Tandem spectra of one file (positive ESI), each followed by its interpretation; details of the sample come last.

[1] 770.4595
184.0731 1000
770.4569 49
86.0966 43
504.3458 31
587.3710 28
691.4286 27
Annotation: No annotation. Eluted at 3.4 min. Collision energy 30.

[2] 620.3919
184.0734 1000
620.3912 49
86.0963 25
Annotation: The ion is C31H59NO9P+. Likely class: Glycerophospholipids. Eluted at 3.4 min. Collision energy 30.
Peaks:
184.0734 = C5H15NO4P+
620.3912 = precursor

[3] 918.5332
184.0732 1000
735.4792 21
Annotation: Not annotated. Eluted at 3.4 min. Collision energy 30.

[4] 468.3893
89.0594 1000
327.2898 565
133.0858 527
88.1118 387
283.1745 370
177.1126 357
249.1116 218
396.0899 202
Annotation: The ion is C24H54NO7+. Likely class: Organooxygen compounds. Eluted at 3.4 min. Collision energy 30.
Peaks:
283.1745 = C12H27O7+

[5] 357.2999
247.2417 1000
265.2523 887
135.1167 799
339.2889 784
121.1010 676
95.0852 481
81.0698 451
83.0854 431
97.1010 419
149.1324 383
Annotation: MG 18:1, C21H40O4, [M+H]+ (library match). Class: monoacylglycerol. Eluted at 3.5 min. Collision energy 30.
Peaks:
81.0698 = C6H9+
83.0854 = C6H11+
95.0852 = C7H11+
97.1010 = C7H13+
121.1010 = C9H13+
135.1167 = C10H15+
149.1324 = C11H17+
247.2417 = C18H31+
265.2523 = C18H33O+ (C3H8O3 lost)
339.2889 = C21H39O3+ (H2O lost)

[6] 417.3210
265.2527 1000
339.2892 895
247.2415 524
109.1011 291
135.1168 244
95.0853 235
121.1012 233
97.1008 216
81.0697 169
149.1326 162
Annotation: Likely formula C23H44O6 ([M+H]+, ion C23H45O6+). Eluted at 3.5 min. Collision energy 30.
Peaks:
81.0697 = C6H9+
95.0853 = C7H11+
97.1008 = C7H13+
109.1011 = C8H13+
121.1012 = C9H13+
135.1168 = C10H15+
149.1326 = C11H17+
265.2527 = C18H33O+
339.2892 = C21H39O3+ (C2H6O3 lost)

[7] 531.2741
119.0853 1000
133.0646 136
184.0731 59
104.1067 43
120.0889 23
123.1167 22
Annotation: Unassigned. Eluted at 3.5 min. Collision energy 30.

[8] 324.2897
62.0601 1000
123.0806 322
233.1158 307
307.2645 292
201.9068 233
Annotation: N-acylethanolamine; NAE 18:2; C20H37NO2; [M+H]+. Eluted at 3.5 min. Collision energy 30.
Peaks:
62.0601 = C2H8NO+
123.0806 = C8H11O+

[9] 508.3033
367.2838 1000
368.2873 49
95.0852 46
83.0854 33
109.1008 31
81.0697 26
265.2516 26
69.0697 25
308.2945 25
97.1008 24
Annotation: The ion is C24H47NO8P+. Eluted at 3.5 min. Collision energy 30.
Peaks:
95.0852 = C7H11+
367.2838 = C22H39O4+

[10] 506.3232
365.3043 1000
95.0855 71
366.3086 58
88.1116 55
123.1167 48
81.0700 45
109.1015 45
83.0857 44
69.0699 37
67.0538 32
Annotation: LPE 20:2, C25H48NO7P, [M+H]+; lysophosphatidylethanolamine by its class-specific fragments. Eluted at 3.5 min. Collision energy 30.
Peaks:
81.0700 = C6H9+
83.0857 = C6H11+
88.1116 = C5H14N+
95.0855 = C7H11+
109.1015 = C8H13+
123.1167 = C9H15+
365.3043 = C23H41O3+

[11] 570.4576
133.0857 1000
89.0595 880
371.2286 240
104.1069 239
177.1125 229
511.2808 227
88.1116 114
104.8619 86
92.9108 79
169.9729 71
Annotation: The ion is C29H64NO9+. Likely class: Organooxygen compounds. Eluted at 3.5 min. Collision energy 30.
Peaks:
89.0595 = C4H9O2+
133.0857 = C6H13O3+
177.1125 = C8H17O4+

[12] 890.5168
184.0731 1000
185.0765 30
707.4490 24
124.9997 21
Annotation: Not annotated. Eluted at 3.6 min. Collision energy 30.

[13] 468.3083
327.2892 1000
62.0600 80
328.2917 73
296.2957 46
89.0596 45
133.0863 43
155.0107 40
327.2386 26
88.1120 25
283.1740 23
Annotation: LPE 17:0, C22H46NO7P, [M+H]+; lysophosphatidylethanolamine by its class-specific fragments. Eluted at 3.6 min. Collision energy 30.
Peaks:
62.0600 = C2H8NO+
89.0596 = C4H9O2+
133.0863 = C6H13O3+
155.0107 = C3H8O5P+
327.2892 = C20H39O3+

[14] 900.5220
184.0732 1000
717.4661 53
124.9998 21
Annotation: Unassigned. Eluted at 3.6 min. Collision energy 30.

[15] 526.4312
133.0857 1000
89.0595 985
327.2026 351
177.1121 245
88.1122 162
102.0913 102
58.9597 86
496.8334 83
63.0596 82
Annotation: Likely formula C27H56O8 ([M+NH4]+, ion C27H60NO8+). Likely class: Organooxygen compounds. Eluted at 3.6 min. Collision energy 30.
Ranked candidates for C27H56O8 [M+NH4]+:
0.19 CCCCCCCCCCCCCOCCOCCOCCOCCOCCOCCOCCO
0.10 CCCCCCCCCCCC(C)OCCOCCOCCOCCOCCOCCOCCO (in silico)
0.71 not listed

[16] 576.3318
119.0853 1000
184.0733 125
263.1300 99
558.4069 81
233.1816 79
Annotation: Unassigned. Eluted at 3.6 min. Collision energy 30.

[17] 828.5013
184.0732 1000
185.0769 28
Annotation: No confident match or formula. Eluted at 3.6 min. Collision energy 30.

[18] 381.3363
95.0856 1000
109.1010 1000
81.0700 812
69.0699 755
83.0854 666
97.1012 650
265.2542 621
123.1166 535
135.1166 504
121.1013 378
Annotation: The ion is C24H45O3+. Eluted at 3.7 min. Collision energy 30.
Peaks:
69.0699 = C5H9+
81.0700 = C6H9+
83.0854 = C6H11+
95.0856 = C7H11+
97.1012 = C7H13+
109.1010 = C8H13+
121.1013 = C9H13+
123.1166 = C9H15+
135.1166 = C10H15+

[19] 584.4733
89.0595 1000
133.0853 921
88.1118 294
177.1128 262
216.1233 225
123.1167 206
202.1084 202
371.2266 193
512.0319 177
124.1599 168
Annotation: The ion is C30H66NO9+. Eluted at 3.7 min. Collision energy 30.
Peaks:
89.0595 = C4H9O2+
123.1167 = C9H15+
133.0853 = C6H13O3+
177.1128 = C8H17O4+
216.1233 = C10H18NO4+
371.2266 = C16H35O9+

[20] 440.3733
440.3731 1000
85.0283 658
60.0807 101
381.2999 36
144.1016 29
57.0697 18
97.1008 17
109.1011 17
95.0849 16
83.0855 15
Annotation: Lipid: CAR 19:1 (C26H49NO4, [M+H]+). The chain is known only by its carbons and double bonds. Eluted at 3.7 min. Collision energy 30.
Peaks:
60.0807 = C3H10N+
85.0283 = C4H5O2+
144.1016 = C7H14NO2+
381.2999 = C23H41O4+ (C3H9N lost)
440.3731 = precursor

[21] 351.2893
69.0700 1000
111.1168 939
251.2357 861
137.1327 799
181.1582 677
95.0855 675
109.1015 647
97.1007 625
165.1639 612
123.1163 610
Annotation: The ion is C22H39O3+. Eluted at 3.7 min. Collision energy 30.
Peaks:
69.0700 = C5H9+
95.0855 = C7H11+
97.1007 = C7H13+
109.1015 = C8H13+
111.1168 = C8H15+
123.1163 = C9H15+
137.1327 = C10H17+
165.1639 = C12H21+
181.1582 = C12H21O+
251.2357 = C17H31O+

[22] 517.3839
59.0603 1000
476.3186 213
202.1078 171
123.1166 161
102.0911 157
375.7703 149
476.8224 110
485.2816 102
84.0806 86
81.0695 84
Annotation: The ion is C27H53N2O7+. This ion alone may not settle the call. Eluted at 3.7 min. Collision energy 30.
Peaks:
59.0603 = C2H7N2+
81.0695 = C6H9+
84.0806 = C5H10N+
102.0911 = C5H12NO+
123.1166 = C9H15+
202.1078 = C9H16NO4+

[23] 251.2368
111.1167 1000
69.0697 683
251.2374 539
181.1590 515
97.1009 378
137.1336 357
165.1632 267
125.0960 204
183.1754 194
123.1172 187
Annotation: The ion is C17H31O+. Eluted at 3.7 min. Collision energy 30.
Peaks:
69.0697 = C5H9+
97.1009 = C7H13+
111.1167 = C8H15+
123.1172 = C9H15+
125.0960 = C8H13O+
165.1632 = C12H21+ (C5H10O lost)
181.1590 = C12H21O+ (C5H10 lost)
251.2374 = precursor

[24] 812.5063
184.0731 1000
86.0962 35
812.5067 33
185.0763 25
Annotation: Unknown. Eluted at 3.7 min. Collision energy 30.

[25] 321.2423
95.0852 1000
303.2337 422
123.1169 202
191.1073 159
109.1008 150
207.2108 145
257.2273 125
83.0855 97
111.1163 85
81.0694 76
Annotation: The ion is C20H33O3+. Eluted at 3.7 min. Collision energy 30.
Peaks:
81.0694 = C6H9+
83.0855 = C6H11+
95.0852 = C7H11+
109.1008 = C8H13+
111.1163 = C8H15+
123.1169 = C9H15+
207.2108 = C15H27+

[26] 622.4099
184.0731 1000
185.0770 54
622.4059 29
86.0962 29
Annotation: Likely formula C31H61NO9P ([M]+, ion C31H61NO9P+). Likely class: Glycerophospholipids. Eluted at 3.8 min. Collision energy 30.
Peaks:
184.0731 = C5H15NO4P+
622.4059 = precursor

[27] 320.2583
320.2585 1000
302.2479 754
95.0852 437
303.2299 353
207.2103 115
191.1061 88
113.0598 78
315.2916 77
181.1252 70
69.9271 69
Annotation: The ion is C20H34NO2+. Eluted at 3.8 min. Collision energy 30.
Peaks:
95.0852 = C7H11+
113.0598 = C6H9O2+
191.1061 = C12H15O2+
207.2103 = C15H27+
302.2479 = C20H32NO+ (H2O lost)
320.2585 = precursor

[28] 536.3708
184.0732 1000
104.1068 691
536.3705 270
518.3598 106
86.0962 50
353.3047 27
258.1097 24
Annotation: Lipid: LPC 19:1 (C27H54NO7P, [M+H]+). Eluted at 3.8 min. Collision energy 30.
Peaks:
86.0962 = C5H12N+
104.1068 = C5H14NO+
184.0732 = C5H15NO4P+
518.3598 = C27H53NO6P+ (H2O lost)
536.3705 = precursor

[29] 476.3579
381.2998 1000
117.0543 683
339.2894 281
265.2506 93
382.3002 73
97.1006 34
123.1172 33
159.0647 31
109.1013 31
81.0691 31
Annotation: Likely formula C25H46O7 ([M+NH4]+, ion C25H50NO7+). Eluted at 3.8 min. Collision energy 30.
Ranked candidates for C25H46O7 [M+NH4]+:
0.09 CCCCCCCCCCCCCCCC(CC(=O)OC(CO)COC(C)=O)OC(C)=O
0.91 not listed
Peaks:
117.0543 = C5H9O3+
339.2894 = C21H39O3+
381.2998 = C23H41O4+ (C2H9NO3 lost)

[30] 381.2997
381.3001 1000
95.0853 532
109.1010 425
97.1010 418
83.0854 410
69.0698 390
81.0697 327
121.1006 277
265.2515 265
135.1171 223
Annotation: The ion is C23H41O4+. Likely class: Glycerolipids. Eluted at 3.8 min. Collision energy 30.
Peaks:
69.0698 = C5H9+
81.0697 = C6H9+
83.0854 = C6H11+
95.0853 = C7H11+
97.1010 = C7H13+
109.1010 = C8H13+
121.1006 = C9H13+
135.1171 = C10H15+
265.2515 = C18H33O+
381.3001 = precursor

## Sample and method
Organism or sample type: Caenorhabditis elegans
Instrument: Thermo Orbitrap ID-X Tribrid
Material: whole worms (day 1 adults)
Method: positive mode lipidomics, C18
Medium: NGM plates with OP50, 51 mM NaCl
Time: day 1 adult
Genotype: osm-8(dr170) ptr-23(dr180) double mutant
Sample: sample source: C.Elegans tissue
Dataset: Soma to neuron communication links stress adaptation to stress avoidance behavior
